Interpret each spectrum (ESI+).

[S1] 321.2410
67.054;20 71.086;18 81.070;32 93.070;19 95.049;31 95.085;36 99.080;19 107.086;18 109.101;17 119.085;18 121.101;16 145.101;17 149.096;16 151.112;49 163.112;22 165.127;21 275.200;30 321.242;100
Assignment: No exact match. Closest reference: FA 18:3;O2 ([M+H-H2O]+ 293.2111), shifted by +28.0313 (+C2H4). That gives C20H33O3+. The link is tentative. Eluted at 437 s.
Peak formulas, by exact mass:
- 67.054 = C5H7+
- 71.086 = C5H11+
- 81.070 = C6H9+
- 93.070 = C7H9+
- 95.049 = C6H7O+
- 95.085 = C7H11+
- 99.080 = C6H11O+
- 107.086 = C8H11+
- 109.101 = C8H13+
- 119.085 = C9H11+
- 145.101 = C11H13+
- 149.096 = C10H13O+
- 151.112 = C10H15O+
- 163.112 = C11H15O+
- 165.127 = C11H17O+
- 275.200 = C18H27O2+ (C2H6O lost)
- 321.242 = C20H33O3+ (precursor)

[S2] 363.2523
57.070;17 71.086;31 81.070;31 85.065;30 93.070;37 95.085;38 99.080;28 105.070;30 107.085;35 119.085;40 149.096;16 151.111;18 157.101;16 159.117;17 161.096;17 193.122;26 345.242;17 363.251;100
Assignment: Ion formula C22H35O4+; adduct and structure open. Estimated probability 1.00. Eluted at 410 s.
Peak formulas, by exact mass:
- 57.070 = C4H9+
- 71.086 = C5H11+
- 81.070 = C6H9+
- 85.065 = C5H9O+
- 93.070 = C7H9+
- 95.085 = C7H11+
- 99.080 = C6H11O+
- 105.070 = C8H9+
- 107.085 = C8H11+
- 119.085 = C9H11+
- 149.096 = C10H13O+
- 151.111 = C10H15O+
- 157.101 = C12H13+
- 159.117 = C12H15+
- 161.096 = C11H13O+
- 193.122 = C12H17O2+
- 345.242 = C22H33O3+ (H2O lost)
- 363.251 = C22H35O4+ (precursor)

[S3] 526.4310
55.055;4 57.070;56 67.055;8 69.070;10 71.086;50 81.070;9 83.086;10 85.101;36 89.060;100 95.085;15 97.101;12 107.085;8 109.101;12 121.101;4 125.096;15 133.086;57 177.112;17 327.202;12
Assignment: C27H60NO8+; most likely C27H56O8 as [M+NH4]+. No structure assigned. Likely class: Organooxygen compounds. Estimated probability 0.95. Eluted at 422 s.
Peak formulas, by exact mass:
- 55.055 = C4H7+
- 57.070 = C4H9+
- 67.055 = C5H7+
- 69.070 = C5H9+
- 71.086 = C5H11+
- 81.070 = C6H9+
- 83.086 = C6H11+
- 85.101 = C6H13+
- 95.085 = C7H11+
- 97.101 = C7H13+
- 107.085 = C8H11+
- 109.101 = C8H13+
- 327.202 = C14H31O8+
Chance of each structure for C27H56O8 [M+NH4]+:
- CCCCCCCCCCCCCOCCOCCOCCOCCOCCOCCOCCO, p=30%
- CC(C)CCCCCCCCCCOCCOCCOCCOCCOCCOCCOCCO, p=6%
- something else, p=64%

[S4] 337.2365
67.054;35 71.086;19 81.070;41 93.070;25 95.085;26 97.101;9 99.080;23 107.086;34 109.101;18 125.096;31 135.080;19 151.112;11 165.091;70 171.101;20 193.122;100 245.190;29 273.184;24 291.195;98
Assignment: Ion formula C20H33O4+; adduct and structure open. Estimated probability 1.00. Eluted at 452 s.
Peak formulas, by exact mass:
- 67.054 = C5H7+
- 71.086 = C5H11+
- 81.070 = C6H9+
- 93.070 = C7H9+
- 95.085 = C7H11+
- 97.101 = C7H13+
- 99.080 = C6H11O+
- 107.086 = C8H11+
- 109.101 = C8H13+
- 151.112 = C10H15O+
- 165.091 = C10H13O2+
- 171.101 = C9H15O3+
- 193.122 = C12H17O2+
- 245.190 = C17H25O+ (C3H8O3 lost)
- 291.195 = C18H27O3+ (C2H6O lost)

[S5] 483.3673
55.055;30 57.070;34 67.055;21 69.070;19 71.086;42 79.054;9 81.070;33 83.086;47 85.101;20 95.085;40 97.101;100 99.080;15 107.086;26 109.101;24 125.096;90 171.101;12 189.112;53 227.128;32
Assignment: Best formula C28H50O6 as [M+H]+; not identified further. Eluted at 398 s.
Peak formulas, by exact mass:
- 55.055 = C4H7+
- 57.070 = C4H9+
- 67.055 = C5H7+
- 69.070 = C5H9+
- 71.086 = C5H11+
- 79.054 = C6H7+
- 81.070 = C6H9+
- 83.086 = C6H11+
- 85.101 = C6H13+
- 95.085 = C7H11+
- 97.101 = C7H13+
- 99.080 = C6H11O+
- 107.086 = C8H11+
- 109.101 = C8H13+
- 171.101 = C9H15O3+
- 189.112 = C9H17O4+
- 227.128 = C12H19O4+

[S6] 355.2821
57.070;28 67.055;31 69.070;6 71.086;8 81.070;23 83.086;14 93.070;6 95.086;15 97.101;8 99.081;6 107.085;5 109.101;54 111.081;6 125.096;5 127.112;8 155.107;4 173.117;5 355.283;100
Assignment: Ion formula C21H39O4+; adduct and structure open. Estimated probability 1.00. Eluted at 430 s.
Peak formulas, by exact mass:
- 57.070 = C4H9+
- 67.055 = C5H7+
- 69.070 = C5H9+
- 71.086 = C5H11+
- 81.070 = C6H9+
- 83.086 = C6H11+
- 93.070 = C7H9+
- 95.086 = C7H11+
- 97.101 = C7H13+
- 99.081 = C6H11O+
- 107.085 = C8H11+
- 109.101 = C8H13+
- 111.081 = C7H11O+
- 127.112 = C8H15O+
- 155.107 = C9H15O2+
- 173.117 = C9H17O3+
- 355.283 = C21H39O4+ (precursor)

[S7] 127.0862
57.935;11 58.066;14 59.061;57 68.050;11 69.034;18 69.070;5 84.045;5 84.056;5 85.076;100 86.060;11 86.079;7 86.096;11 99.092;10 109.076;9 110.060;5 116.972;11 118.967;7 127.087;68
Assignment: Ion formula C6H11N2O+; adduct and structure open. Estimated probability 1.00. Eluted at 708 s.
Peak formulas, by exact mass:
- 58.066 = C3H8N+ (C3H3NO lost)
- 59.061 = C2H7N2+ (C4H4O lost)
- 68.050 = C4H6N+ (C2H5NO lost)
- 69.034 = C4H5O+ (C2H6N2 lost)
- 69.070 = C5H9+ (CH2N2O lost)
- 84.045 = C4H6NO+ (C2H5N lost)
- 85.076 = C4H9N2+ (C2H2O lost)
- 86.060 = C4H8NO+ (C2H3N lost)
- 99.092 = C5H11N2+ (CO lost)
- 109.076 = C6H9N2+ (H2O lost)
- 110.060 = C6H8NO+ (NH3 lost)
- 127.087 = C6H11N2O+ (precursor)

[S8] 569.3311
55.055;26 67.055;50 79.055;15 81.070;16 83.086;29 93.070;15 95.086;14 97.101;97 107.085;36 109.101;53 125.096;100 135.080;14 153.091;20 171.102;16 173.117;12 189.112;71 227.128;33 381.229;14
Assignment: Level 4: C30H49O10+. Eluted at 409 s.
Peak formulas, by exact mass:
- 55.055 = C4H7+
- 67.055 = C5H7+
- 79.055 = C6H7+
- 81.070 = C6H9+
- 83.086 = C6H11+
- 93.070 = C7H9+
- 95.086 = C7H11+
- 97.101 = C7H13+
- 107.085 = C8H11+
- 109.101 = C8H13+
- 153.091 = C9H13O2+
- 171.102 = C9H15O3+
- 173.117 = C9H17O3+
- 189.112 = C9H17O4+
- 227.128 = C12H19O4+

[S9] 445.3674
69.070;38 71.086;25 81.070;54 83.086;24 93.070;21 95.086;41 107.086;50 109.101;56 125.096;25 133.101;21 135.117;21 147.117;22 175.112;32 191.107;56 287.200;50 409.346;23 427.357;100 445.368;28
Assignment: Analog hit: Ergosterol peroxide | CC(C)C(C)C=CC(C)C1CCC2C1(C)CCC1C23C=CC2(CC(O)CCC12C)OO3 | [M+H]+ | delta +16.0313 | +CH4. That gives C29H48O3 ([M+H]+). Treat the relationship as a lead only. Eluted at 415 s.
Peak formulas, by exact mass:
- 69.070 = C5H9+
- 71.086 = C5H11+
- 81.070 = C6H9+
- 83.086 = C6H11+
- 93.070 = C7H9+
- 95.086 = C7H11+
- 107.086 = C8H11+
- 109.101 = C8H13+
- 135.117 = C10H15+
- 147.117 = C11H15+
- 175.112 = C12H15O+
- 191.107 = C12H15O2+
- 409.346 = C29H45O+ (2 H2O lost)
- 427.357 = C29H47O2+ (H2O lost)
- 445.368 = C29H49O3+ (precursor)

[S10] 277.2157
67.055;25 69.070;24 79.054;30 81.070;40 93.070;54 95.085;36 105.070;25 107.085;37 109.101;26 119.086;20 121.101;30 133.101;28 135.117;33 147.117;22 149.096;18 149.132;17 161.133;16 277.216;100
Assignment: [M+H-H2O]+ of FA 18:3;O, C18H30O3; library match, given at the level the spectrum supports. The places of the oxygens and of any double bond are not determined. Class: fatty acid. Eluted at 386 s.
Peak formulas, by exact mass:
- 67.055 = C5H7+
- 69.070 = C5H9+
- 79.054 = C6H7+
- 81.070 = C6H9+
- 93.070 = C7H9+
- 95.085 = C7H11+
- 105.070 = C8H9+
- 107.085 = C8H11+
- 109.101 = C8H13+
- 119.086 = C9H11+
- 135.117 = C10H15+
- 147.117 = C11H15+
- 149.132 = C11H17+
- 161.133 = C12H17+
- 277.216 = C18H29O2+ (precursor)

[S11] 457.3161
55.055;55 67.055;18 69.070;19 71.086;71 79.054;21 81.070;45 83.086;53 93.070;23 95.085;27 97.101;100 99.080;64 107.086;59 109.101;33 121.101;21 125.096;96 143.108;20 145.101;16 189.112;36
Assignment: Level 4: C25H44O7 | [M+H]+. Eluted at 385 s.
Peak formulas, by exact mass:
- 55.055 = C4H7+
- 67.055 = C5H7+
- 69.070 = C5H9+
- 71.086 = C5H11+
- 79.054 = C6H7+
- 81.070 = C6H9+
- 83.086 = C6H11+
- 93.070 = C7H9+
- 95.085 = C7H11+
- 97.101 = C7H13+
- 99.080 = C6H11O+
- 107.086 = C8H11+
- 109.101 = C8H13+
- 143.108 = C8H15O2+
- 145.101 = C11H13+
- 189.112 = C9H17O4+

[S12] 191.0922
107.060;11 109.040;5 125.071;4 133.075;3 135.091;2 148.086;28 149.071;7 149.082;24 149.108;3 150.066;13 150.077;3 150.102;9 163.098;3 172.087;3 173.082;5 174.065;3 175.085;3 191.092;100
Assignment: Ion formula C9H11N4O+; adduct and structure open. Estimated probability 1.00. Eluted at 704 s.
Peak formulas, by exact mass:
- 107.060 = C6H7N2+ (C3H4N2O lost)
- 109.040 = C5H5N2O+ (C4H6N2 lost)
- 125.071 = C6H9N2O+ (C3H2N2 lost)
- 133.075 = C8H9N2+ (CH2N2O lost)
- 148.086 = C8H10N3+ (HNCO lost)
- 149.071 = C8H9N2O+ (CH2N2 lost)
- 149.082 = C7H9N4+ (C2H2O lost)
- 150.066 = C7H8N3O+ (C2H3N lost)
- 163.098 = C8H11N4+ (CO lost)
- 173.082 = C9H9N4+ (H2O lost)
- 174.065 = C9H8N3O+ (NH3 lost)
- 191.092 = C9H11N4O+ (precursor)

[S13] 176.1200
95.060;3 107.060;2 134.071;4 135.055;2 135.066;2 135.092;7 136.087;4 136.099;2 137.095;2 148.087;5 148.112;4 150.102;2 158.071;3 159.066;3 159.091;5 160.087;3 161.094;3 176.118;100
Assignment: Ion formula C10H14N3+; adduct and structure open. Estimated probability 0.92. Eluted at 707 s.
Peak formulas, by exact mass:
- 95.060 = C5H7N2+ (C5H7N lost)
- 107.060 = C6H7N2+ (C4H7N lost)
- 134.071 = C7H8N3+ (C3H6 lost)
- 136.087 = C7H10N3+ (C3H4 lost)
- 136.099 = C8H12N2+•
- 137.095 = C7H11N3+•
- 148.087 = C8H10N3+ (C2H4 lost)
- 150.102 = C8H12N3+ (C2H2 lost)
- 159.091 = C10H11N2+ (NH3 lost)
- 160.087 = C9H10N3+ (CH4 lost)
- 161.094 = C9H11N3+•
- 176.118 = C10H14N3+ (precursor)

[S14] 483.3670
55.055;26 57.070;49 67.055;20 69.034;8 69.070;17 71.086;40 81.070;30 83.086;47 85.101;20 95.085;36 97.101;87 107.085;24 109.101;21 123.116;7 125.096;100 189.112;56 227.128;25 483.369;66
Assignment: Best ion formula, uncertain: C28H51O6+. This ion alone may not settle the call. Estimated probability 0.74. Eluted at 501 s.
Peak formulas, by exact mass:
- 55.055 = C4H7+
- 57.070 = C4H9+
- 67.055 = C5H7+
- 69.034 = C4H5O+
- 69.070 = C5H9+
- 71.086 = C5H11+
- 81.070 = C6H9+
- 83.086 = C6H11+
- 85.101 = C6H13+
- 95.085 = C7H11+
- 97.101 = C7H13+
- 107.085 = C8H11+
- 109.101 = C8H13+
- 123.116 = C9H15+
- 189.112 = C9H17O4+
- 227.128 = C12H19O4+
- 483.369 = C28H51O6+ (precursor)

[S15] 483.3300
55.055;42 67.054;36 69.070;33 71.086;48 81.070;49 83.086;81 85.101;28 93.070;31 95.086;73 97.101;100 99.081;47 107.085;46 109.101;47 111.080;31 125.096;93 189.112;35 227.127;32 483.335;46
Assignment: C27H47O7+ fits the precursor and fragments; [M+H]+ of C27H46O7. Structure not assigned. Eluted at 395 s.
Peak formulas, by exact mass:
- 55.055 = C4H7+
- 67.054 = C5H7+
- 69.070 = C5H9+
- 71.086 = C5H11+
- 81.070 = C6H9+
- 83.086 = C6H11+
- 85.101 = C6H13+
- 93.070 = C7H9+
- 95.086 = C7H11+
- 97.101 = C7H13+
- 99.081 = C6H11O+
- 107.085 = C8H11+
- 109.101 = C8H13+
- 111.080 = C7H11O+
- 189.112 = C9H17O4+
- 227.127 = C12H19O4+
- 483.335 = C27H47O7+ (precursor)

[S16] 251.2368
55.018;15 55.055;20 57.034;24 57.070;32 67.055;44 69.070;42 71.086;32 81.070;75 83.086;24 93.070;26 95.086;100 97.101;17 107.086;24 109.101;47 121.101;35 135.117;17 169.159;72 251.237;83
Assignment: Ion formula C17H31O+; adduct and structure open. Likely class: Organooxygen compounds. Estimated probability 1.00. Eluted at 411 s.
Peak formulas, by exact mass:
- 55.018 = C3H3O+
- 55.055 = C4H7+
- 57.034 = C3H5O+
- 57.070 = C4H9+
- 67.055 = C5H7+
- 69.070 = C5H9+
- 71.086 = C5H11+
- 81.070 = C6H9+
- 83.086 = C6H11+
- 93.070 = C7H9+
- 95.086 = C7H11+
- 97.101 = C7H13+
- 107.086 = C8H11+
- 109.101 = C8H13+
- 135.117 = C10H15+
- 169.159 = C11H21O+ (C6H10 lost)
- 251.237 = C17H31O+ (precursor)

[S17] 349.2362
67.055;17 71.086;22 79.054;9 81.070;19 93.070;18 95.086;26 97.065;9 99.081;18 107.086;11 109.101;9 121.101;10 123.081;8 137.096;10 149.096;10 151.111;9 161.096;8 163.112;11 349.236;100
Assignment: Best ion formula, uncertain: C21H33O4+. Estimated probability 0.88. Eluted at 392 s.
Peak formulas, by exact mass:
- 67.055 = C5H7+
- 71.086 = C5H11+
- 79.054 = C6H7+
- 81.070 = C6H9+
- 93.070 = C7H9+
- 95.086 = C7H11+
- 97.065 = C6H9O+
- 99.081 = C6H11O+
- 107.086 = C8H11+
- 109.101 = C8H13+
- 137.096 = C9H13O+
- 149.096 = C10H13O+
- 151.111 = C10H15O+
- 161.096 = C11H13O+
- 163.112 = C11H15O+
- 349.236 = C21H33O4+ (precursor)

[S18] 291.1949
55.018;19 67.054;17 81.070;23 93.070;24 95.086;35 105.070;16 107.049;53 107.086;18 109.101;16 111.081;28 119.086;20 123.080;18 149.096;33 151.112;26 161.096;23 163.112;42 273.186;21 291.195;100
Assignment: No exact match. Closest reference: FA 18:3;O2 ([M+H-H2O]+ 293.2111), shifted by -2.0157 (-H2). That gives C18H27O3+. The scaffold is a hypothesis. Eluted at 425 s.
Peak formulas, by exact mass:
- 55.018 = C3H3O+
- 67.054 = C5H7+
- 81.070 = C6H9+
- 93.070 = C7H9+
- 95.086 = C7H11+
- 105.070 = C8H9+
- 107.049 = C7H7O+
- 107.086 = C8H11+
- 109.101 = C8H13+
- 111.081 = C7H11O+
- 119.086 = C9H11+
- 149.096 = C10H13O+
- 151.112 = C10H15O+
- 161.096 = C11H13O+
- 163.112 = C11H15O+
- 291.195 = C18H27O3+ (precursor)

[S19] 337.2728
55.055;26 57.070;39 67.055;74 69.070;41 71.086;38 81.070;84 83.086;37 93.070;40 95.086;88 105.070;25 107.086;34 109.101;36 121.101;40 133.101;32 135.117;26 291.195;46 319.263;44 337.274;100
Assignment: Ion formula C21H37O3+; adduct and structure open. Estimated probability 1.00. Eluted at 413 s.
Peak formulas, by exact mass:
- 55.055 = C4H7+
- 57.070 = C4H9+
- 67.055 = C5H7+
- 69.070 = C5H9+
- 71.086 = C5H11+
- 81.070 = C6H9+
- 83.086 = C6H11+
- 93.070 = C7H9+
- 95.086 = C7H11+
- 105.070 = C8H9+
- 107.086 = C8H11+
- 109.101 = C8H13+
- 135.117 = C10H15+
- 319.263 = C21H35O2+ (H2O lost)
- 337.274 = C21H37O3+ (precursor)

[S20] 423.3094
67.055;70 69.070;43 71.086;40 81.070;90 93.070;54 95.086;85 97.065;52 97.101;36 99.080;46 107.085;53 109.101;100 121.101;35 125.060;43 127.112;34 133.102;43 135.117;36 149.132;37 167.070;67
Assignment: C25H43O5+; most likely C25H42O5 as [M+H]+. No structure assigned. Estimated probability 0.76. Eluted at 400 s.
Peak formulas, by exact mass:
- 67.055 = C5H7+
- 69.070 = C5H9+
- 71.086 = C5H11+
- 81.070 = C6H9+
- 93.070 = C7H9+
- 95.086 = C7H11+
- 97.065 = C6H9O+
- 97.101 = C7H13+
- 99.080 = C6H11O+
- 107.085 = C8H11+
- 109.101 = C8H13+
- 125.060 = C7H9O2+
- 127.112 = C8H15O+
- 135.117 = C10H15+
- 149.132 = C11H17+
- 167.070 = C9H11O3+

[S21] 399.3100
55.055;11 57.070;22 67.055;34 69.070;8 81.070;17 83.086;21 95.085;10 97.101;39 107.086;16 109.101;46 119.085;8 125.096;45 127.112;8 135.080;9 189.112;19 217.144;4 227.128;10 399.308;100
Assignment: Best ion formula, uncertain: C23H43O5+. This ion alone may not settle the call. Estimated probability 0.67. Eluted at 429 s.
Peak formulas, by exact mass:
- 55.055 = C4H7+
- 57.070 = C4H9+
- 67.055 = C5H7+
- 69.070 = C5H9+
- 81.070 = C6H9+
- 83.086 = C6H11+
- 95.085 = C7H11+
- 97.101 = C7H13+
- 107.086 = C8H11+
- 109.101 = C8H13+
- 119.085 = C9H11+
- 127.112 = C8H15O+
- 189.112 = C9H17O4+
- 217.144 = C11H21O4+
- 227.128 = C12H19O4+
- 399.308 = C23H43O5+ (precursor)

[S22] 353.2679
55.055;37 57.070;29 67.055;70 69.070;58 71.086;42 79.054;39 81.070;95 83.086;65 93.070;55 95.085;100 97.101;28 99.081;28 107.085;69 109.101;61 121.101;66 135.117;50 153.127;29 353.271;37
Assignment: C21H37O4+; most likely C21H36O4 as [M+H]+. No structure assigned. Estimated probability 0.76. Eluted at 390 s.
Peak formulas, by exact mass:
- 55.055 = C4H7+
- 57.070 = C4H9+
- 67.055 = C5H7+
- 69.070 = C5H9+
- 71.086 = C5H11+
- 79.054 = C6H7+
- 81.070 = C6H9+
- 83.086 = C6H11+
- 93.070 = C7H9+
- 95.085 = C7H11+
- 97.101 = C7H13+
- 99.081 = C6H11O+
- 107.085 = C8H11+
- 109.101 = C8H13+
- 135.117 = C10H15+
- 153.127 = C10H17O+
- 353.271 = C21H37O4+ (precursor)

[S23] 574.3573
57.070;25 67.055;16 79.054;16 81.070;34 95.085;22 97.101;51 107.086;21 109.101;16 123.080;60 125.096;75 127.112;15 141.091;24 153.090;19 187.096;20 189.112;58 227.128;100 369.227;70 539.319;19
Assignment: Ion formula C29H52NO10+; adduct and structure open. Estimated probability 0.99. Eluted at 401 s.
Peak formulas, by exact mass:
- 57.070 = C4H9+
- 67.055 = C5H7+
- 79.054 = C6H7+
- 81.070 = C6H9+
- 95.085 = C7H11+
- 97.101 = C7H13+
- 107.086 = C8H11+
- 109.101 = C8H13+
- 127.112 = C8H15O+
- 141.091 = C8H13O2+
- 153.090 = C9H13O2+
- 187.096 = C9H15O4+
- 189.112 = C9H17O4+
- 227.128 = C12H19O4+
- 369.227 = C20H33O6+

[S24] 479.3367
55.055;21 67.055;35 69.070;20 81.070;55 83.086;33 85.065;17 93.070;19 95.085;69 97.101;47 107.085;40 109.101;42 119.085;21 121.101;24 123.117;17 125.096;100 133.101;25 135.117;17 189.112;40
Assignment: Ion formula C28H47O6+; adduct and structure open. Estimated probability 0.96. Eluted at 384 s.
Peak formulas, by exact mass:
- 55.055 = C4H7+
- 67.055 = C5H7+
- 69.070 = C5H9+
- 81.070 = C6H9+
- 83.086 = C6H11+
- 85.065 = C5H9O+
- 93.070 = C7H9+
- 95.085 = C7H11+
- 97.101 = C7H13+
- 107.085 = C8H11+
- 109.101 = C8H13+
- 119.085 = C9H11+
- 123.117 = C9H15+
- 135.117 = C10H15+
- 189.112 = C9H17O4+

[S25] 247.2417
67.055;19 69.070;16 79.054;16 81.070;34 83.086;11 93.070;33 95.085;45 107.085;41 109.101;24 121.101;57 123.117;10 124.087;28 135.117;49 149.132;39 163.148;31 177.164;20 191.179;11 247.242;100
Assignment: Ion formula C18H31+; adduct and structure open. Estimated probability 1.00. Eluted at 416 s.
Peak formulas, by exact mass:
- 67.055 = C5H7+
- 69.070 = C5H9+
- 79.054 = C6H7+
- 81.070 = C6H9+
- 83.086 = C6H11+
- 93.070 = C7H9+
- 95.085 = C7H11+
- 107.085 = C8H11+
- 109.101 = C8H13+
- 123.117 = C9H15+
- 135.117 = C10H15+
- 149.132 = C11H17+ (C7H14 lost)
- 163.148 = C12H19+ (C6H12 lost)
- 177.164 = C13H21+ (C5H10 lost)
- 191.179 = C14H23+ (C4H8 lost)
- 247.242 = C18H31+ (precursor)

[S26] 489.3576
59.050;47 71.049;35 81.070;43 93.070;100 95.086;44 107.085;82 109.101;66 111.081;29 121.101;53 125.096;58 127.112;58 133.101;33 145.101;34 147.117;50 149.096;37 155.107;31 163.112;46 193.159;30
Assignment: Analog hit: alisol A 24-acetate | CC(=O)OC(C(O)CC(C)C1=C2CC(O)C3C4(C)CCC(=O)C(C)(C)C4CCC3(C)C2(C)CC1)C(C)(C)O | [M+H-H2O]+ | delta -26.0157 | -C2H2. That gives C30H49O5+. Treat the relationship as a lead only. Eluted at 384 s.
Peak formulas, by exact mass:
- 59.050 = C3H7O+
- 71.049 = C4H7O+
- 81.070 = C6H9+
- 93.070 = C7H9+
- 95.086 = C7H11+
- 107.085 = C8H11+
- 109.101 = C8H13+
- 111.081 = C7H11O+
- 145.101 = C11H13+
- 147.117 = C11H15+
- 149.096 = C10H13O+
- 163.112 = C11H15O+

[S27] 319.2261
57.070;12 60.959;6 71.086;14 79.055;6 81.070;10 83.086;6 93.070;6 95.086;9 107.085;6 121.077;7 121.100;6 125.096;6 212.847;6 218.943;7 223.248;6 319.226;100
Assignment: Ion formula C20H31O3+; adduct and structure open. Estimated probability 0.99. Eluted at 472 s.
Peak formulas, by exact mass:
- 57.070 = C4H9+
- 71.086 = C5H11+
- 79.055 = C6H7+
- 81.070 = C6H9+
- 83.086 = C6H11+
- 93.070 = C7H9+
- 95.086 = C7H11+
- 107.085 = C8H11+
- 319.226 = C20H31O3+ (precursor)

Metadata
Source: Homo sapiens
Mass spectrometer: Q Exactive
Preparation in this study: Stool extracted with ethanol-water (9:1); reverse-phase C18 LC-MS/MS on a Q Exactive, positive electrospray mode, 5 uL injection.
Sample: time: visit 2; material: stool; method: C18 reverse phase, positive mode, Q Exactive; extract: ethanol-water (9:1); treatment: sleep restriction/sleep loss
Study: ONR Primary - Stool
